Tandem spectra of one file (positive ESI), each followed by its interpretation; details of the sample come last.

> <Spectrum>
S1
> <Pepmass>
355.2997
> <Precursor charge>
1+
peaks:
81.0699|491 C6H9+,
91.0573|369,
95.0857|392 C7H11+,
107.0858|248 C8H11+,
119.0851|372 C9H11+,
121.1006|275 C9H13+,
133.1013|242 C10H13+,
135.1162|325 C10H15+,
145.1006|397 C11H13+,
147.1168|420 C11H15+,
159.1174|230 C12H15+,
161.1325|388 C12H17+,
165.0909|282,
173.1319|272 C13H17+,
215.1804|237,
229.1947|548 C17H25+,
243.2101|999 C18H27+,
337.2879|423 C25H37+
-> The ion is C25H39O+. Class: Steroids and steroid derivatives. Estimated probability 0.99. tR 7.6 min.
Structure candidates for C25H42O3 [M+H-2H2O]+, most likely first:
  CC(=O)CCC(C)C1CCC2C3C(O)CC4CC(O)CCC4(C)C3CCC12C 8%
  CC(=O)CCC(C)C1CCC2C3CCC4CC(O)CCC4(C)C3CC(O)C12C (in silico) 7%
  CC(CO)CCC1CC2C(CC3C2CCC2C3CCC3CC(O)CCC32C)O1 6%
  CC(=O)CCC(C)C1CCC2C3CC(O)C4CC(O)CCC4(C)C3CCC12C 3%
  other 76%

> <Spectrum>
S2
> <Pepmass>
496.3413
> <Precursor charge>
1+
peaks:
60.0811|47 C3H10N+,
86.0964|111 C5H12N+,
104.1069|999 C5H14NO+,
124.9997|67 C2H6O4P+,
166.0859|18,
184.0731|124 C5H15NO4P+,
436.3210|19
-> C24H51NO7P, [M]+: LPC 16:0 or an isomer (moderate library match). Compound class: lysophosphatidylcholine. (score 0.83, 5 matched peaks). tR 6.7 min.

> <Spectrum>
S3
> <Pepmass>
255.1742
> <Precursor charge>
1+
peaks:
79.0542|73 C6H7+,
91.0540|46 C7H7+,
93.0698|90 C7H9+,
107.0854|238 C8H11+,
109.0647|154 C7H9O+,
117.0697|116 C9H9+,
121.1010|45 C9H13+,
133.1009|62 C10H13+,
135.0802|999 C9H11O+,
171.1166|120 C13H15+,
185.1321|56 C14H17+,
196.1244|74,
197.1321|205 C15H17+,
211.1478|333 C16H19+,
213.1634|161 C16H21+,
222.1402|49,
237.1635|91 C18H21+,
255.1740|307 C18H23O+ (precursor)
-> The ion is C18H23O+. Estimated probability 0.99. tR 6.9 min.

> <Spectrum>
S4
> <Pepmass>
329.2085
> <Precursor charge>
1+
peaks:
67.0548|53 C5H7+,
81.0701|130 C6H9+,
83.0859|80 C6H11+,
93.0697|80 C7H9+,
95.0854|127 C7H11+,
105.0700|82 C8H9+,
109.1007|95 C8H13+,
119.0855|57 C9H11+,
121.1009|76 C9H13+,
131.0851|107 C10H11+,
133.1012|57 C10H13+,
145.1012|83 C11H13+,
149.1320|134 C11H17+,
163.1474|89 C12H19+,
177.1646|69,
187.1476|79 C14H19+,
191.1438|57,
329.2080|999 C19H30NaO3+ (precursor)
-> The ion is C19H30NaO3+. Another ion of the same compound would help confirm this. Estimated probability 0.98. tR 7.2 min.

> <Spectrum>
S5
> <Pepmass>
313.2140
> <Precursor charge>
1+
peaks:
105.0697|66 C8H9+,
119.0853|142 C9H11+,
121.1011|71 C9H13+,
131.0853|115 C10H11+,
133.1014|73 C10H13+,
135.0801|59 C9H11O+,
143.0850|80 C11H11+,
145.1008|138 C11H13+,
155.0858|60 C12H11+,
157.1013|65 C12H13+,
159.1166|81 C12H15+,
171.1165|308 C13H15+,
183.1163|60,
197.1325|109,
199.1481|101 C15H19+,
211.1476|88 C16H19+,
281.1902|85,
313.2143|999 C19H30NaO2+ (precursor)
-> The ion is C19H30NaO2+. Class: Fatty Acyls. Another ion of the same compound would help confirm this. Estimated probability 0.98. tR 7.0 min.

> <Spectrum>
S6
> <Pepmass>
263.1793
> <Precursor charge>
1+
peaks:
64.9777|61,
95.0856|39,
105.0697|162 C8H9+,
119.0853|167 C9H11+,
128.0618|90,
133.1011|108 C10H13+,
143.0853|999 C11H11+,
157.1007|75 C12H13+,
171.1166|320 C13H15+,
206.1090|74,
207.1175|55 C16H15+,
220.1246|42,
221.1318|297 C17H17+,
233.1325|58 C18H17+,
234.1401|76,
235.1492|37,
248.1555|220 C19H20+•,
263.1791|730 C20H23+ (precursor)
-> The ion is C20H23+. Estimated probability 0.99. tR 7.4 min.

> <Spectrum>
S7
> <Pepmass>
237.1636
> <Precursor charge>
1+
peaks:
57.0702|19,
81.0697|16,
95.0853|24 C7H11+,
107.0491|59,
119.0855|17,
131.0855|44 C10H11+,
145.1010|19,
167.0849|16,
180.0930|17,
181.1010|34 C14H13+,
193.1006|49 C15H13+,
194.1090|49,
195.1167|126 C15H15+,
207.1166|175 C16H15+,
208.1247|110 C16H16+•,
209.1324|328 C16H17+,
222.1401|546 C17H18+•,
237.1637|999 C18H21+ (precursor)
-> The ion is C18H21+. Estimated probability 1.00. tR 6.9 min.

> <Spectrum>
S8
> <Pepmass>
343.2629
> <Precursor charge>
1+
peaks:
81.0700|179 C6H9+,
91.0542|178 C7H7+,
93.0697|138 C7H9+,
95.0857|154 C7H11+,
105.0697|143 C8H9+,
117.0697|590 C9H9+,
119.0857|146 C9H11+,
121.1010|121 C9H13+,
131.0854|408 C10H11+,
133.1015|152 C10H13+,
145.1009|312 C11H13+,
159.1165|217 C12H15+,
171.1165|129 C13H15+,
173.1328|161 C13H17+,
187.1481|125 C14H19+,
201.1632|126 C15H21+,
311.2372|180,
343.2628|999 C23H35O2+ (precursor)
-> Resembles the [M+H-H2O]+ spectrum of FA 20:5;O (m/z 301.2162); the precursor differs by +C3H6. (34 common, 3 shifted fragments) That gives C23H35O2+. Probably C3H6 more (longer chain); the site is not known. The link is tentative. tR 7.5 min.

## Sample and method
Source given for the study: environmental samples
Mass spectrometer: Q Exactive
Sample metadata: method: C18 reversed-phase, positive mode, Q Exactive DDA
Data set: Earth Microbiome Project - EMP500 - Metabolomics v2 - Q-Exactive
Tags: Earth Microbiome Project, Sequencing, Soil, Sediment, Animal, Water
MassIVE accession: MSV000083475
